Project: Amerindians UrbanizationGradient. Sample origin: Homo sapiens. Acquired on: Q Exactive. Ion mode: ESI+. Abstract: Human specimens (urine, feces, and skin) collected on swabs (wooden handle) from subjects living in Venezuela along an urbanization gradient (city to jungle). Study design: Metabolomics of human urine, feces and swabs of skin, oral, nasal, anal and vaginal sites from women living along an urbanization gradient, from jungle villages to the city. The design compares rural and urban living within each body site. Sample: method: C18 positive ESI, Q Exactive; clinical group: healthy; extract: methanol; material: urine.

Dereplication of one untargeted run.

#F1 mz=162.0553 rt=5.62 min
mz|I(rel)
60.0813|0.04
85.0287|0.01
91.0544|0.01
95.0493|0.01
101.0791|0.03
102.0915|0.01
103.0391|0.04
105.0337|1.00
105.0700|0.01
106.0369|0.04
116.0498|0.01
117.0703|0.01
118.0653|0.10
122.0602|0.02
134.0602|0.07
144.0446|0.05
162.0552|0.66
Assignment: The ion is C9H8NO2+. Estimated probability 0.99.
Annotated peaks: 162.0552 precursor; 144.0446 C9H6NO+ (loss of H2O); 134.0602 C8H8NO+ (loss of CO); 118.0653 C8H8N+ (loss of CO2); 105.0337 C7H5O+ (loss of C2H3NO)

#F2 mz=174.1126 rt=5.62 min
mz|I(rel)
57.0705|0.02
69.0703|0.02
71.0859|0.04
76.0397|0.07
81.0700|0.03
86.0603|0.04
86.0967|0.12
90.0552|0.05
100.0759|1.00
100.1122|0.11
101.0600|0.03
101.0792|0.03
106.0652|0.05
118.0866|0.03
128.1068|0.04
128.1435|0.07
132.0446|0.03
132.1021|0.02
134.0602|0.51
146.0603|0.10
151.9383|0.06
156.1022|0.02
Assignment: C8H16NO3+; most likely C8H15NO3 as [M+H]+. No structure assigned. Estimated probability 0.97.
Annotated peaks: 106.0652 C7H8N+ (loss of CH8O3); 100.1122 C6H14N+ (loss of C2H2O3); 100.0759 C5H10NO+ (loss of C3H6O2); 90.0552 C3H8NO2+ (loss of C5H8O); 86.0967 C5H12N+ (loss of C3H4O3); 76.0397 C2H6NO2+ (loss of C6H10O); 71.0859 C5H11+ (loss of C3H5NO3)

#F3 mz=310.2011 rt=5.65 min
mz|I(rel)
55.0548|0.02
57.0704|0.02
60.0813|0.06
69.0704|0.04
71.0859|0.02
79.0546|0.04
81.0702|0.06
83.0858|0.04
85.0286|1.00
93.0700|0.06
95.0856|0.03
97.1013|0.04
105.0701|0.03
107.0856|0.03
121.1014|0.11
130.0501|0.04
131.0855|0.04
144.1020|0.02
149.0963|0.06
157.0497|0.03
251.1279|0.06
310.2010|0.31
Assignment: acylcarnitine; CAR 10:3; C17H27NO4; [M+H]+.
Annotated peaks: 310.2010 precursor; 251.1279 C14H19O4+ (loss of C3H9N); 149.0963 C10H13O+ (loss of C7H15NO3); 121.1014 C9H13+ (loss of C8H15NO4); 93.0700 C7H9+; 85.0286 C4H5O2+; 81.0702 C6H9+; 69.0704 C5H9+; 60.0813 C3H10N+

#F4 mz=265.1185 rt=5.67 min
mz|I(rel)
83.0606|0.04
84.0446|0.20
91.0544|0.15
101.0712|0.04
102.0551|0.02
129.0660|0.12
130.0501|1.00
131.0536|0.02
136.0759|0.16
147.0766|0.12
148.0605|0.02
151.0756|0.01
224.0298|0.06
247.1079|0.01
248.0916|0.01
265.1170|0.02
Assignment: [M+H]+, C13H16N2O4, N(C(=O)Cc1ccccc1)C(CCC(N)=O)C(=O)O, Phenylacetylglutamine [level 2]. Belongs to Organic acids and derivatives / Carboxylic acids and derivatives.
Annotated peaks: 265.1170 precursor; 248.0916 C13H14NO4+ (loss of NH3); 247.1079 C13H15N2O3+ (loss of H2O); 147.0766 C5H11N2O3+ (*NC(CCC(N)=O)C(=O)O); 136.0759 C8H10NO+ (*NC(=O)Cc1ccccc1); 130.0501 C5H8NO3+ (*C(CCC(N)=O)C(=O)O); 129.0660 C5H9N2O2+ (loss of C8H8O2); 102.0551 C4H8NO2+ (loss of C9H9NO2); 101.0712 C4H9N2O+ (loss of C9H8O3); 91.0544 C7H7+ benzyl/tropylium; 84.0446 C4H6NO+ (loss of C9H11NO3); 83.0606 C4H7N2+ (loss of C9H10O4)

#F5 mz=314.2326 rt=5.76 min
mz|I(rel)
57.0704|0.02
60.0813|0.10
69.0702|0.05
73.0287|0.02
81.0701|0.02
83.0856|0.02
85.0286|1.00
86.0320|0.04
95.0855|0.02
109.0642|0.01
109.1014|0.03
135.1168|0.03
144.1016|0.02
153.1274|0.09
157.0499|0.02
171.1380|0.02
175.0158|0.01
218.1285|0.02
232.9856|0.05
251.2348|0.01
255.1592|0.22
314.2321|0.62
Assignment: Lipid: CAR 10:1 (C17H31NO4, [M+H]+). The chain is known only by its carbons and double bonds.
Annotated peaks: 314.2321 precursor; 255.1592 C14H23O4+ (loss of C3H9N); 153.1274 C10H17O+ (loss of C7H15NO3); 85.0286 C4H5O2+; 69.0702 C5H9+; 60.0813 C3H10N+

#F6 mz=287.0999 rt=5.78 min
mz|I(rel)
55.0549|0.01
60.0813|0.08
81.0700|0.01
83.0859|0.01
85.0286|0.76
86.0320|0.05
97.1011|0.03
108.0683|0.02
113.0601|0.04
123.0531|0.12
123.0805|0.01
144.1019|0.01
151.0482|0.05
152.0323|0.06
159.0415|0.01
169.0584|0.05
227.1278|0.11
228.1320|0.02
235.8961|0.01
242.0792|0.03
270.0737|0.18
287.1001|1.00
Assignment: Best structure, with high confidence: Phenylacetylglutamine, NC(=O)CCC(NC(=O)Cc1ccccc1)C(=O)O (C13H16N2O4, [M+Na]+). Likely class: Carboxylic acids and derivatives. Estimated probability 0.95.
Structure candidates for C13H16N2O4 [M+Na]+, most likely first: Phenylacetylglutamine, NC(=O)CCC(NC(=O)Cc1ccccc1)C(=O)O: 0.95; not listed: 0.05
Annotated peaks: 287.1001 precursor; 270.0737 C13H13NNaO4+ (loss of NH3); 242.0792 C12H13NNaO3+ (loss of CH3NO); 169.0584 C5H10N2NaO3+ (loss of C8H6O); 152.0323 C5H7NNaO3+ (loss of C8H9NO); 151.0482 C5H8N2NaO2+ (loss of C8H8O2); 123.0531 C4H8N2NaO+ (loss of C9H8O3); 113.0601 C6H9O2+ (loss of C7H7N2NaO2); 85.0286 C4H5O2+; 60.0813 C3H10N+

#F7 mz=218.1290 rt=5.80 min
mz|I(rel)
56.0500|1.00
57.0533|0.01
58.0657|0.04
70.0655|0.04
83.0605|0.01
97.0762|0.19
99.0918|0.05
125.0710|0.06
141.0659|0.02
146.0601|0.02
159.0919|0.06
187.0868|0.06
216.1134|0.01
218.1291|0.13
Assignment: Putatively Noramidopyrine (C12H15N3O, [M+H]+): CNc1c(C)n(C)n(-c2ccccc2)c1=O. Class: Azoles.
Annotated peaks: 218.1291 precursor; 159.0919 C10H11N2+ (loss of C2H5NO); 97.0762 C5H9N2+ (loss of C7H7NO); 83.0605 C4H7N2+ (loss of C8H9NO); 70.0655 C4H8N+ (loss of C8H8N2O); 58.0657 C3H8N+ (loss of C9H8N2O); 56.0500 C3H6N+ (loss of C9H10N2O)

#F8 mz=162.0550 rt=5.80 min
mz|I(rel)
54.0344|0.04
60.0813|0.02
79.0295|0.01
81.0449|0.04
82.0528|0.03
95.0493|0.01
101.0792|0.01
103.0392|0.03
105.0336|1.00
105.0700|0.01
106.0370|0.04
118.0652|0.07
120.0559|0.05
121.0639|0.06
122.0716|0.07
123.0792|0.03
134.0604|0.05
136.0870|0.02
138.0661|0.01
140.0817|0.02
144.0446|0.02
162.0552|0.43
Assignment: The ion is C9H8NO2+. Estimated probability 1.00.
Annotated peaks: 162.0552 precursor; 134.0604 C8H8NO+ (loss of CO); 118.0652 C8H8N+ (loss of CO2); 105.0336 C7H5O+ (loss of C2H3NO); 54.0344 C3H4N+ (loss of C6H4O2)

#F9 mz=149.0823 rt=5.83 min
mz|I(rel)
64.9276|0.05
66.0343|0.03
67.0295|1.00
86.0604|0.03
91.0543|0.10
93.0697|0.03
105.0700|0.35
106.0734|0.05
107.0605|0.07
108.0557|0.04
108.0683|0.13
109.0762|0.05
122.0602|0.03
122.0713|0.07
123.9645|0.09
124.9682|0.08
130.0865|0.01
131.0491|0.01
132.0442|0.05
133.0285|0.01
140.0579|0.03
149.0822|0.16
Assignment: The ion is C7H9N4+. Estimated probability 1.00.
Structure candidates for C7H8N4 [M+H]+, most likely first: (2,6-dimethylpyrimidin-4-yl)cyanamide, Cc1cc(NC#N)nc(C)n1: 0.44; (4,6-Dimethylpyrimidin-2-yl)cyanamide, Cc1cc(C)nc(NC#N)n1: 0.12; 5,7-dimethyl-[1,2,4]triazolo[1,5-a]pyrimidine, Cc1cc(C)n2ncnc2n1: 0.09; not listed: 0.35
Annotated peaks: 149.0822 precursor; 122.0713 C6H8N3+ (loss of HCN); 109.0762 C6H9N2+ (loss of CN2); 108.0683 C6H8N2+•; 107.0605 C6H7N2+ (loss of CH2N2); 67.0295 C3H3N2+ (loss of C4H6N2)

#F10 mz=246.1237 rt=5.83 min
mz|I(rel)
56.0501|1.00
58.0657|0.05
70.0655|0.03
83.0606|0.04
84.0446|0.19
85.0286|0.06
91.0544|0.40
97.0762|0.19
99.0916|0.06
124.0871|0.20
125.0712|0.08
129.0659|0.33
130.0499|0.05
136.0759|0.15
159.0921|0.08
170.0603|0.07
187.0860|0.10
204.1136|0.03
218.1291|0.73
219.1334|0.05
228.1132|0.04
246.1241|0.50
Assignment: The ion is C13H16N3O2+. Estimated probability 0.99.
Structure candidates for C13H15N3O2 [M+H]+, most likely first: Cc1c(N(C)C=O)c(=O)n(-c2ccccc2)n1C: 0.26; not listed: 0.74
Annotated peaks: 246.1241 precursor; 228.1132 C13H14N3O+ (loss of H2O); 218.1291 C12H16N3O+ (loss of CO); 187.0860 C11H11N2O+ (loss of C2H5NO); 170.0603 C11H8NO+ (loss of C2H8N2O); 159.0921 C10H11N2+ (loss of C3H5NO2); 136.0759 C8H10NO+ (loss of C5H6N2O); 129.0659 C5H9N2O2+ (loss of C8H7N); 125.0712 C6H9N2O+ (loss of C7H7NO); 124.0871 C6H10N3+ (loss of C7H6O2); 99.0916 C5H11N2+ (loss of C8H5NO2); 97.0762 C5H9N2+ (loss of C8H7NO2); 91.0544 C7H7+ (loss of C6H9N3O2); 85.0286 C4H5O2+ (loss of C9H11N3); 84.0446 C4H6NO+ (loss of C9H10N2O); 83.0606 C4H7N2+ (loss of C9H9NO2); 58.0657 C3H8N+ (loss of C10H8N2O2); 56.0501 C3H6N+ (loss of C10H10N2O2)

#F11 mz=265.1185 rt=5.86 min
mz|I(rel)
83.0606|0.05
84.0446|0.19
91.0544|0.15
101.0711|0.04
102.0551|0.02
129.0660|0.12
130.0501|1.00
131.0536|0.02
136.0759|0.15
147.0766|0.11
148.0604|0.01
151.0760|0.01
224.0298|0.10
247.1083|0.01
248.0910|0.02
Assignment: Phenylacetylglutamine, C13H16N2O4, [M+H]+, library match (level 2). SMILES NC(=O)CCC(NC(=O)Cc1ccccc1)C(=O)O. Compound class: Carboxylic acids and derivatives.
Annotated peaks: 248.0910 C13H14NO4+ (loss of NH3); 247.1083 C13H15N2O3+ (loss of H2O); 147.0766 C5H11N2O3+ (*NC(CCC(N)=O)C(=O)O); 136.0759 C8H10NO+ (*NC(=O)Cc1ccccc1); 130.0501 C5H8NO3+ (*C(CCC(N)=O)C(=O)O); 129.0660 C5H9N2O2+ (loss of C8H8O2); 102.0551 C4H8NO2+ (loss of C9H9NO2); 101.0711 C4H9N2O+ (loss of C9H8O3); 91.0544 C7H7+ benzyl/tropylium; 84.0446 C4H6NO+ (loss of C9H11NO3); 83.0606 C4H7N2+ (loss of C9H10O4)

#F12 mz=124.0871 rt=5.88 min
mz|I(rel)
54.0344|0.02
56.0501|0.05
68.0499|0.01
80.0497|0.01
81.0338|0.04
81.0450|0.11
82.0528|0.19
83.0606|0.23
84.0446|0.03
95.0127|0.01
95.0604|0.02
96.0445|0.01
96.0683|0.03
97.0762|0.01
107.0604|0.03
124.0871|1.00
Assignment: The ion is C6H10N3+. Estimated probability 1.00.
Annotated peaks: 124.0871 precursor; 107.0604 C6H7N2+ (loss of NH3); 97.0762 C5H9N2+ (loss of HCN); 95.0604 C5H7N2+ (loss of CH3N); 83.0606 C4H7N2+ (loss of C2H3N); 81.0450 C4H5N2+ (loss of C2H5N); 68.0499 C4H6N+ (loss of C2H4N2); 56.0501 C3H6N+ (loss of C3H4N2); 54.0344 C3H4N+ (loss of C3H6N2)
